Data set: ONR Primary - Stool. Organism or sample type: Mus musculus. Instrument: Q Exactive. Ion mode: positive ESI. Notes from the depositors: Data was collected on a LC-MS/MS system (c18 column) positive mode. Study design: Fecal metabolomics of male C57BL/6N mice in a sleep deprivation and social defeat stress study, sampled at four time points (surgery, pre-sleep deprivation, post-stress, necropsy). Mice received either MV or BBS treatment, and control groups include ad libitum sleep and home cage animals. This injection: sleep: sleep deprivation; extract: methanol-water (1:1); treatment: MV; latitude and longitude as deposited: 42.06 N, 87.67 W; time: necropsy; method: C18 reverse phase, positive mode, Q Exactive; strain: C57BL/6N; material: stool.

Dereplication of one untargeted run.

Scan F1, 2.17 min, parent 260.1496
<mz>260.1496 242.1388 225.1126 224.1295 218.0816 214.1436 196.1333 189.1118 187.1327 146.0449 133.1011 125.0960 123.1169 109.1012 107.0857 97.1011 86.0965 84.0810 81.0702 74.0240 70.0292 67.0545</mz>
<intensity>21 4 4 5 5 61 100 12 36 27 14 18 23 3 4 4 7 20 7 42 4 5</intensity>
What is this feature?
Ion C12H22NO5+, likely [M+H]+ of C12H21NO5; structure open.
Annotated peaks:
- 67.0545 = C5H7+
- 70.0292 = C3H4NO+
- 74.0240 = C2H4NO2+
- 81.0702 = C6H9+
- 84.0810 = C5H10N+
- 86.0965 = C5H12N+
- 123.1169 = C9H15+
- 125.0960 = C8H13O+
- 133.1011 = C10H13+
- 146.0449 = C5H8NO4+
- 187.1327 = C10H19O3+
- 189.1118 = C9H17O4+
- 196.1333 = C11H18NO2+
- 214.1436 = C11H20NO3+
- 225.1126 = C12H17O4+
- 242.1388 = C12H20NO4+
- 260.1496 = C12H22NO5+ (precursor)

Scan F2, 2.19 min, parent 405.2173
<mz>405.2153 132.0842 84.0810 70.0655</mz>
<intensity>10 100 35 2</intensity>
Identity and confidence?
No annotation.

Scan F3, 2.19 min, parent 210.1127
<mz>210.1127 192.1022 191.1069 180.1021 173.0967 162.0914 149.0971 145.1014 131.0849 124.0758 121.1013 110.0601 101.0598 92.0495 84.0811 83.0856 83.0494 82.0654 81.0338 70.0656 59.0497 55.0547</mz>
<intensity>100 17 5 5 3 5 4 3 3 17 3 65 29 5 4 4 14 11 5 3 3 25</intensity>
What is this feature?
The ion is C11H16NO3+.
Annotated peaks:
- 55.0547 = C4H7+
- 59.0497 = C3H7O+
- 70.0656 = C4H8N+
- 81.0338 = C5H5O+
- 82.0654 = C5H8N+
- 83.0494 = C5H7O+
- 83.0856 = C6H11+
- 84.0811 = C5H10N+
- 92.0495 = C6H6N+
- 101.0598 = C5H9O2+
- 110.0601 = C6H8NO+
- 121.1013 = C9H13+
- 124.0758 = C7H10NO+
- 131.0849 = C10H11+
- 162.0914 = C10H12NO+
- 180.1021 = C10H14NO2+
- 192.1022 = C11H14NO2+
- 210.1127 = C11H16NO3+ (precursor)

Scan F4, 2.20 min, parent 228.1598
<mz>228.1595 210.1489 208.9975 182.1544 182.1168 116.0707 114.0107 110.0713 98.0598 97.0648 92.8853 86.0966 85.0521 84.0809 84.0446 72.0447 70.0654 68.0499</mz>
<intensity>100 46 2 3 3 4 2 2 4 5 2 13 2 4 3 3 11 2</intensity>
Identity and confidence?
The ion is C12H22NO3+.
Annotated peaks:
- 68.0499 = C4H6N+
- 70.0654 = C4H8N+
- 72.0447 = C3H6NO+
- 84.0446 = C4H6NO+
- 84.0809 = C5H10N+
- 86.0966 = C5H12N+
- 97.0648 = C6H9O+
- 98.0598 = C5H8NO+
- 116.0707 = C5H10NO2+
- 182.1168 = C10H16NO2+
- 182.1544 = C11H20NO+
- 210.1489 = C12H20NO2+
- 228.1595 = C12H22NO3+ (precursor)

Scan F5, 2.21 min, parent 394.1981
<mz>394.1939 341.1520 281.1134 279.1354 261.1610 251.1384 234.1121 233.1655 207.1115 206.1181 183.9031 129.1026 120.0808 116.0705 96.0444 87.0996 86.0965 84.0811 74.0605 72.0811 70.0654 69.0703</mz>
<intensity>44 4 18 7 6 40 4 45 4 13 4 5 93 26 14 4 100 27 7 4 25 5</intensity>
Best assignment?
Ion C19H28N3O6+, likely [M+H]+ of C19H27N3O6; structure open. Class: Carboxylic acids and derivatives.
Possible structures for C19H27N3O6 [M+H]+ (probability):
- Ile-Phe-Asp, CCC(C)C(N)C(=O)NC(Cc1ccccc1)C(=O)NC(CC(=O)O)C(=O)O 51%
- Leu-Phe-Asp, CC(C)CC(N)C(=O)NC(Cc1ccccc1)C(=O)NC(CC(=O)O)C(=O)O 9%
- other 40%
Annotated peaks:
- 69.0703 = C5H9+
- 70.0654 = C4H8N+
- 74.0605 = C3H8NO+
- 84.0811 = C5H10N+
- 86.0965 = C5H12N+
- 96.0444 = C5H6NO+
- 116.0705 = C5H10NO2+
- 120.0808 = C8H10N+
- 129.1026 = C6H13N2O+
- 206.1181 = C12H16NO2+
- 233.1655 = C14H21N2O+
- 234.1121 = C13H16NO3+
- 251.1384 = C13H19N2O3+
- 261.1610 = C15H21N2O2+
- 281.1134 = C13H17N2O5+
- 394.1939 = C19H28N3O6+ (precursor)

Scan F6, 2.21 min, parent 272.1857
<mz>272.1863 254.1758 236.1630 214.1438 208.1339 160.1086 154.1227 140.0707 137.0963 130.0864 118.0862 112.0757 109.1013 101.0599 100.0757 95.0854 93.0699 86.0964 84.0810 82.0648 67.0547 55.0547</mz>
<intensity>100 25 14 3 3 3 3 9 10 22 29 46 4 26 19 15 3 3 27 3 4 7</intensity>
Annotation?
The ion is C14H26NO4+. Class: Carboxylic acids and derivatives.
Annotated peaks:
- 55.0547 = C4H7+
- 67.0547 = C5H7+
- 82.0648 = C5H8N+
- 84.0810 = C5H10N+
- 86.0964 = C5H12N+
- 93.0699 = C7H9+
- 95.0854 = C7H11+
- 100.0757 = C5H10NO+
- 101.0599 = C5H9O2+
- 109.1013 = C8H13+
- 112.0757 = C6H10NO+
- 118.0862 = C5H12NO2+
- 130.0864 = C6H12NO2+
- 137.0963 = C9H13O+
- 140.0707 = C7H10NO2+
- 154.1227 = C9H16NO+
- 208.1339 = C12H18NO2+
- 214.1438 = C11H20NO3+
- 254.1758 = C14H24NO3+
- 272.1863 = C14H26NO4+ (precursor)

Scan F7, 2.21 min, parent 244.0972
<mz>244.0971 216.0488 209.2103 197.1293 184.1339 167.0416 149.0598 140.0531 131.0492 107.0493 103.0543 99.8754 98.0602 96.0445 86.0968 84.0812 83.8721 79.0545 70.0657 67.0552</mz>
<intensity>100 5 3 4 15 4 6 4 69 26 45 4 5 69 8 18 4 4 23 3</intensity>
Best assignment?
The ion is C14H14NO3+.
Possible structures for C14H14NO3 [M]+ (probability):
- 2-(3-hydroxypyridin-1-ium-1-yl)-3-phenylpropanoate, O=C(O)C(Cc1ccccc1)[n+]1cccc(O)c1 30%
- other 70%
Annotated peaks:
- 67.0552 = C5H7+
- 70.0657 = C4H8N+
- 79.0545 = C6H7+
- 96.0445 = C5H6NO+
- 98.0602 = C5H8NO+
- 103.0543 = C8H7+
- 107.0493 = C7H7O+
- 131.0492 = C9H7O+
- 149.0598 = C9H9O2+
- 244.0971 = C14H14NO3+ (precursor)

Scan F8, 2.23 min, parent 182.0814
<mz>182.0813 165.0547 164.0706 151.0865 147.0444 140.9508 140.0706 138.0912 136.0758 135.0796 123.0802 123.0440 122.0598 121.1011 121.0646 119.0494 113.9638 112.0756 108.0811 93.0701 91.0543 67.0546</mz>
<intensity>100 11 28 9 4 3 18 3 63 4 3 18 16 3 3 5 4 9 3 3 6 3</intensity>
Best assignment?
The ion is C9H12NO3+.
Annotated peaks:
- 67.0546 = C5H7+
- 91.0543 = C7H7+
- 93.0701 = C7H9+
- 108.0811 = C7H10N+
- 112.0756 = C6H10NO+
- 119.0494 = C8H7O+
- 121.0646 = C8H9O+
- 122.0598 = C7H8NO+
- 123.0440 = C7H7O2+
- 123.0802 = C8H11O+
- 136.0758 = C8H10NO+
- 140.0706 = C7H10NO2+
- 147.0444 = C9H7O2+
- 164.0706 = C9H10NO2+
- 165.0547 = C9H9O3+
- 182.0813 = C9H12NO3+ (precursor)

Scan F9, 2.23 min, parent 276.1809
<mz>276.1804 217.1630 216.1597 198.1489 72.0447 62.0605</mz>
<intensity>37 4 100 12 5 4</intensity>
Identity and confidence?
Ion C13H26NO5+, likely [M+H]+ of C13H25NO5; structure open.
Annotated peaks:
- 72.0447 = C3H6NO+
- 198.1489 = C11H20NO2+
- 216.1597 = C11H22NO3+
- 276.1804 = C13H26NO5+ (precursor)

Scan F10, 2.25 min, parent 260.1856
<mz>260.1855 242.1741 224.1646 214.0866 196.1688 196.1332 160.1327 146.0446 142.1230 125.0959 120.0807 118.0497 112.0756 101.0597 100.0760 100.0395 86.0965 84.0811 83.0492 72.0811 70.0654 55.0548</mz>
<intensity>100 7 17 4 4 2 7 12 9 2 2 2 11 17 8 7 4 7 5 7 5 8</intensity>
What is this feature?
The ion is C13H26NO4+.
Annotated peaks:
- 55.0548 = C4H7+
- 70.0654 = C4H8N+
- 72.0811 = C4H10N+
- 83.0492 = C5H7O+
- 84.0811 = C5H10N+
- 86.0965 = C5H12N+
- 100.0395 = C4H6NO2+
- 100.0760 = C5H10NO+
- 101.0597 = C5H9O2+
- 112.0756 = C6H10NO+
- 118.0497 = C4H8NO3+
- 120.0807 = C8H10N+
- 125.0959 = C8H13O+
- 142.1230 = C8H16NO+
- 146.0446 = C5H8NO4+
- 160.1327 = C8H18NO2+
- 196.1332 = C11H18NO2+
- 196.1688 = C12H22NO+
- 224.1646 = C13H22NO2+
- 242.1741 = C13H24NO3+
- 260.1855 = C13H26NO4+ (precursor)

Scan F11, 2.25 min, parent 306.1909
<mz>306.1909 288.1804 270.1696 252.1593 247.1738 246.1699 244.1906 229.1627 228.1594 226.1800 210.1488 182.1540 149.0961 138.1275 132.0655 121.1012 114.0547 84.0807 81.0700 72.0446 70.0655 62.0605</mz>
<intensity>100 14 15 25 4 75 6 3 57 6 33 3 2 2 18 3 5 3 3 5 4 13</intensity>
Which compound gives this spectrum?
Ion C14H28NO6+, likely [M+H]+ of C14H27NO6; structure open.
Annotated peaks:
- 62.0605 = C2H8NO+
- 70.0655 = C4H8N+
- 72.0446 = C3H6NO+
- 81.0700 = C6H9+
- 114.0547 = C5H8NO2+
- 132.0655 = C5H10NO3+
- 210.1488 = C12H20NO2+
- 226.1800 = C13H24NO2+
- 228.1594 = C12H22NO3+
- 244.1906 = C13H26NO3+
- 246.1699 = C12H24NO4+
- 252.1593 = C14H22NO3+
- 270.1696 = C14H24NO4+
- 288.1804 = C14H26NO5+
- 306.1909 = C14H28NO6+ (precursor)

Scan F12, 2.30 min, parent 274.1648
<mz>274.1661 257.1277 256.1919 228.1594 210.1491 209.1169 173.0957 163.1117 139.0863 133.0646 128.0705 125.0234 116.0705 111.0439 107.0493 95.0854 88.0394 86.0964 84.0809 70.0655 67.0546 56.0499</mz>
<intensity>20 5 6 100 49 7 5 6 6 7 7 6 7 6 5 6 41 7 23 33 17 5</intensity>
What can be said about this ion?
Ion C13H24NO5+, likely [M+H]+ of C13H23NO5; structure open. Class: Carboxylic acids and derivatives.
Possible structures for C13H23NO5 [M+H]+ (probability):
- Glu-C8:0, CCCCCCCC(=O)NC(CCC(=O)O)C(=O)O 7%
- CCCCCC(O)C=CCNC(CC(=O)O)C(=O)O (in silico) 5%
- other 88%
Annotated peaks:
- 56.0499 = C3H6N+
- 67.0546 = C5H7+
- 70.0655 = C4H8N+
- 84.0809 = C5H10N+
- 86.0964 = C5H12N+
- 88.0394 = C3H6NO2+
- 95.0854 = C7H11+
- 107.0493 = C7H7O+
- 111.0439 = C6H7O2+
- 116.0705 = C5H10NO2+
- 125.0234 = C6H5O3+
- 128.0705 = C6H10NO2+
- 133.0646 = C9H9O+
- 163.1117 = C11H15O+
- 173.0957 = C12H13O+
- 209.1169 = C12H17O3+
- 210.1491 = C12H20NO2+
- 228.1594 = C12H22NO3+
- 274.1661 = C13H24NO5+ (precursor)

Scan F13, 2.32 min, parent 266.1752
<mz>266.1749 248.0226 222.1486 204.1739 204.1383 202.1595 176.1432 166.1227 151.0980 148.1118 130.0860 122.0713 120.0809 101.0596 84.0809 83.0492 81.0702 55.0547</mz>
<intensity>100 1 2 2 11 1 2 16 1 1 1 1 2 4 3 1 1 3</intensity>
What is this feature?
The ion is C15H24NO3+.
Annotated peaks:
- 55.0547 = C4H7+
- 83.0492 = C5H7O+
- 84.0809 = C5H10N+
- 101.0596 = C5H9O2+
- 120.0809 = C8H10N+
- 130.0860 = C6H12NO2+
- 148.1118 = C10H14N+
- 166.1227 = C10H16NO+
- 176.1432 = C12H18N+
- 204.1383 = C13H18NO+
- 204.1739 = C14H22N+
- 222.1486 = C13H20NO2+
- 266.1749 = C15H24NO3+ (precursor)

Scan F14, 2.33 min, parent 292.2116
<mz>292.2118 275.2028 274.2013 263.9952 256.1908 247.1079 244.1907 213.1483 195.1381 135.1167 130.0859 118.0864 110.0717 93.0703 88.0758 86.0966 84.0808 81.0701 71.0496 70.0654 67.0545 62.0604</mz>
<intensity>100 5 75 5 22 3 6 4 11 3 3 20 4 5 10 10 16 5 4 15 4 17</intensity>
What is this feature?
Ion C14H30NO5+, likely [M+H]+ of C14H29NO5; structure open.
Annotated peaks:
- 62.0604 = C2H8NO+
- 67.0545 = C5H7+
- 70.0654 = C4H8N+
- 71.0496 = C4H7O+
- 81.0701 = C6H9+
- 84.0808 = C5H10N+
- 86.0966 = C5H12N+
- 88.0758 = C4H10NO+
- 93.0703 = C7H9+
- 118.0864 = C5H12NO2+
- 130.0859 = C6H12NO2+
- 135.1167 = C10H15+
- 195.1381 = C12H19O2+
- 213.1483 = C12H21O3+
- 244.1907 = C13H26NO3+
- 256.1908 = C14H26NO3+
- 274.2013 = C14H28NO4+
- 292.2118 = C14H30NO5+ (precursor)

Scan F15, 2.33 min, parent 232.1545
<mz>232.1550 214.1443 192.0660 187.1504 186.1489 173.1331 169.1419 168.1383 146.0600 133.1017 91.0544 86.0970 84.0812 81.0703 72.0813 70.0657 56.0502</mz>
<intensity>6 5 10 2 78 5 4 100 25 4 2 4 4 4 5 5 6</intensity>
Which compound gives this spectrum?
The ion is C11H22NO4+. Class: Carboxylic acids and derivatives.
Annotated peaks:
- 56.0502 = C3H6N+
- 70.0657 = C4H8N+
- 72.0813 = C4H10N+
- 168.1383 = C10H18NO+
- 186.1489 = C10H20NO2+
- 214.1443 = C11H20NO3+
- 232.1550 = C11H22NO4+ (precursor)

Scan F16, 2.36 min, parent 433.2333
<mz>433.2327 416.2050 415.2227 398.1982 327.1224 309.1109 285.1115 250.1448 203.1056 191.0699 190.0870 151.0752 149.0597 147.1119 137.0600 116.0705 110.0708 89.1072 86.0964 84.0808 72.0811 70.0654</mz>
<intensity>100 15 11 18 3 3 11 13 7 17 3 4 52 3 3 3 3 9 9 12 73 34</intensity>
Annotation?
The ion is C23H33N2O6+.
Annotated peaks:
- 70.0654 = C4H8N+
- 72.0811 = C4H10N+
- 84.0808 = C5H10N+
- 86.0964 = C5H12N+
- 89.1072 = C4H13N2+
- 116.0705 = C5H10NO2+
- 137.0600 = C8H9O2+
- 149.0597 = C9H9O2+
- 151.0752 = C9H11O2+
- 191.0699 = C11H11O3+
- 250.1448 = C14H20NO3+
- 285.1115 = C17H17O4+
- 398.1982 = C23H28NO5+
- 415.2227 = C23H31N2O5+
- 416.2050 = C23H30NO6+
- 433.2327 = C23H33N2O6+ (precursor)

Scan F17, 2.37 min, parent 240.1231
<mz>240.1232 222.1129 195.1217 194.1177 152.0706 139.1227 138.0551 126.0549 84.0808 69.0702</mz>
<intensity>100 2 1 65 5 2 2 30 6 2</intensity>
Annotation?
Ion C12H18NO4+, likely [M+H]+ of C12H17NO4; structure open. Class: Carboxylic acids and derivatives.
Annotated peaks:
- 84.0808 = C5H10N+
- 126.0549 = C6H8NO2+
- 152.0706 = C8H10NO2+
- 194.1177 = C11H16NO2+
- 240.1232 = C12H18NO4+ (precursor)

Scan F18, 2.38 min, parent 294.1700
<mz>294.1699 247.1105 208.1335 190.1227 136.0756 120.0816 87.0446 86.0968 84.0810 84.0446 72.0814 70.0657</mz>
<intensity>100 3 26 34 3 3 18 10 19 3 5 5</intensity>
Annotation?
The ion is C16H24NO4+.
Annotated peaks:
- 70.0657 = C4H8N+
- 72.0814 = C4H10N+
- 84.0446 = C4H6NO+
- 84.0810 = C5H10N+
- 86.0968 = C5H12N+
- 87.0446 = C4H7O2+
- 120.0816 = C8H10N+
- 136.0756 = C8H10NO+
- 190.1227 = C12H16NO+
- 208.1335 = C12H18NO2+
- 294.1699 = C16H24NO4+ (precursor)

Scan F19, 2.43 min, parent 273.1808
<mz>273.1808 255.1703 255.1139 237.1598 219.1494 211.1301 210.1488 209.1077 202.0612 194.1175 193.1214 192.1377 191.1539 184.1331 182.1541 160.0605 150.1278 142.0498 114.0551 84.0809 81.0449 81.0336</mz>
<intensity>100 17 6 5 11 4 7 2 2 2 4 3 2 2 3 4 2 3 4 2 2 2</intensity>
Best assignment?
Ion C13H25N2O4+, likely [M+H]+ of C13H24N2O4; structure open.
Annotated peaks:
- 81.0336 = C5H5O+
- 81.0449 = C4H5N2+
- 84.0809 = C5H10N+
- 114.0551 = C5H8NO2+
- 142.0498 = C6H8NO3+
- 150.1278 = C10H16N+
- 160.0605 = C6H10NO4+
- 182.1541 = C11H20NO+
- 184.1331 = C10H18NO2+
- 191.1539 = C12H19N2+
- 192.1377 = C12H18NO+
- 193.1214 = C12H17O2+
- 194.1175 = C11H16NO2+
- 210.1488 = C12H20NO2+
- 219.1494 = C13H19N2O+
- 237.1598 = C13H21N2O2+
- 255.1703 = C13H23N2O3+
- 273.1808 = C13H25N2O4+ (precursor)

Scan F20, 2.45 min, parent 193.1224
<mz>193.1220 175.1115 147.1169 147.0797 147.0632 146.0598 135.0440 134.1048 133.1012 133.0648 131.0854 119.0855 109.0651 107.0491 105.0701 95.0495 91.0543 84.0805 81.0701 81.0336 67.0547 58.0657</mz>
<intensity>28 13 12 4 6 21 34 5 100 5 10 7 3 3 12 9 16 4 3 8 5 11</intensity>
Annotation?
The ion is C12H17O2+.
Annotated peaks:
- 67.0547 = C5H7+
- 81.0336 = C5H5O+
- 91.0543 = C7H7+
- 95.0495 = C6H7O+
- 105.0701 = C8H9+
- 119.0855 = C9H11+
- 131.0854 = C10H11+
- 133.0648 = C9H9O+
- 133.1012 = C10H13+
- 135.0440 = C8H7O2+
- 147.0797 = C10H11O+
- 147.1169 = C11H15+
- 175.1115 = C12H15O+
- 193.1220 = C12H17O2+ (precursor)

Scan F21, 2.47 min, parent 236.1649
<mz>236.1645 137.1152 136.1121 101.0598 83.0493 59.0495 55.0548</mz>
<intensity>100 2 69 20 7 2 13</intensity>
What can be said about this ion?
The ion is C14H22NO2+.
Annotated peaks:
- 55.0548 = C4H7+
- 83.0493 = C5H7O+
- 101.0598 = C5H9O2+
- 136.1121 = C9H14N+
- 236.1645 = C14H22NO2+ (precursor)

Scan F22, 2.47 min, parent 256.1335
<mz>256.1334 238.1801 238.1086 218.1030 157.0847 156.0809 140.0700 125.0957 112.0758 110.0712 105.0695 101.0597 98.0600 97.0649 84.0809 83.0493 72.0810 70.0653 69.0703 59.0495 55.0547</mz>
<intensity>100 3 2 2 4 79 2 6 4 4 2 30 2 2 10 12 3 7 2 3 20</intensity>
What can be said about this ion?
Ion C16H18NO2+, likely [M]+ of C16H18NO2; structure open. Class: Pyridines and derivatives.
Possible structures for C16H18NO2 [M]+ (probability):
- O=C(O)CCCC[n+]1ccc(-c2ccccc2)cc1 (in silico) 18%
- O=C(O)CCCC[n+]1cccc(-c2ccccc2)c1 (in silico) 3%
- other 79%
Annotated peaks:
- 55.0547 = C4H7+
- 70.0653 = C4H8N+
- 83.0493 = C5H7O+
- 84.0809 = C5H10N+
- 101.0597 = C5H9O2+
- 112.0758 = C6H10NO+
- 125.0957 = C8H13O+
- 156.0809 = C11H10N+
- 256.1334 = C16H18NO2+ (precursor)

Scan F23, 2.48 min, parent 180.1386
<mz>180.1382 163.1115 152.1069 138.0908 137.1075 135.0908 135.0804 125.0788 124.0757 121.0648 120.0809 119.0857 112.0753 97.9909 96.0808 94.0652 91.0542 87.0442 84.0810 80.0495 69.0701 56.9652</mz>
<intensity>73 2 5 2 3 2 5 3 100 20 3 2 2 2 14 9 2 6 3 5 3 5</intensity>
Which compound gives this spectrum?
The ion is C11H18NO+.
Annotated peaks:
- 80.0495 = C5H6N+
- 94.0652 = C6H8N+
- 96.0808 = C6H10N+
- 121.0648 = C8H9O+
- 124.0757 = C7H10NO+
- 135.0804 = C9H11O+
- 152.1069 = C9H14NO+
- 180.1382 = C11H18NO+ (precursor)

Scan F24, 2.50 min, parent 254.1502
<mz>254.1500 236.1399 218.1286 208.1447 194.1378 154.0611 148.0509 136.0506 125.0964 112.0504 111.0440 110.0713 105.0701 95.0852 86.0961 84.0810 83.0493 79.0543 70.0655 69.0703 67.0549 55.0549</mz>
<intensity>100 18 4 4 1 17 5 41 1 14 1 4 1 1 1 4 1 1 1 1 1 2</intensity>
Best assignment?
Best ion formula, uncertain: C12H20N3O3+.
Annotated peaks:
- 55.0549 = C4H7+
- 84.0810 = C5H10N+
- 110.0713 = C5H8N3+
- 112.0504 = C4H6N3O+
- 136.0506 = C6H6N3O+
- 154.0611 = C6H8N3O2+
- 208.1447 = C11H18N3O+
- 218.1286 = C12H16N3O+
- 236.1399 = C12H18N3O2+
- 254.1500 = C12H20N3O3+ (precursor)

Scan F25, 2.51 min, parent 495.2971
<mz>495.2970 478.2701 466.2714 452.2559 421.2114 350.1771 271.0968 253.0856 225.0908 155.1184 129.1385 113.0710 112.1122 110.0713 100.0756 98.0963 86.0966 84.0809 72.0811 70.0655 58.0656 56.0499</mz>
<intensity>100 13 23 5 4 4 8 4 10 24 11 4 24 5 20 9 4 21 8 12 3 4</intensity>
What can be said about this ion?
Ion C28H39N4O4+, likely [M+H]+ of C28H38N4O4; structure open. Class: Macrolactams.
Possible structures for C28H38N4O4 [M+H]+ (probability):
- O=C1CC2NCCCNCCCCN(CCCN1)C(=O)CCc1ccc(O)c(c1)Oc1ccc2cc1 (in silico) 17%
- O=C1CC2NCCCNCCCCN(CCCN1)C(=O)C(Cc1ccc(O)cc1)c1cc2ccc1O (in silico) 3%
- other 80%
Annotated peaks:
- 56.0499 = C3H6N+
- 58.0656 = C3H8N+
- 70.0655 = C4H8N+
- 72.0811 = C4H10N+
- 84.0809 = C5H10N+
- 86.0966 = C5H12N+
- 98.0963 = C6H12N+
- 100.0756 = C5H10NO+
- 110.0713 = C5H8N3+
- 112.1122 = C7H14N+
- 113.0710 = C5H9N2O+
- 129.1385 = C7H17N2+
- 155.1184 = C8H15N2O+
- 225.0908 = C15H13O2+
- 253.0856 = C16H13O3+
- 350.1771 = C25H22N2+•
- 421.2114 = C25H29N2O4+
- 452.2559 = C26H34N3O4+
- 466.2714 = C27H36N3O4+
- 478.2701 = C28H36N3O4+
- 495.2970 = C28H39N4O4+ (precursor)
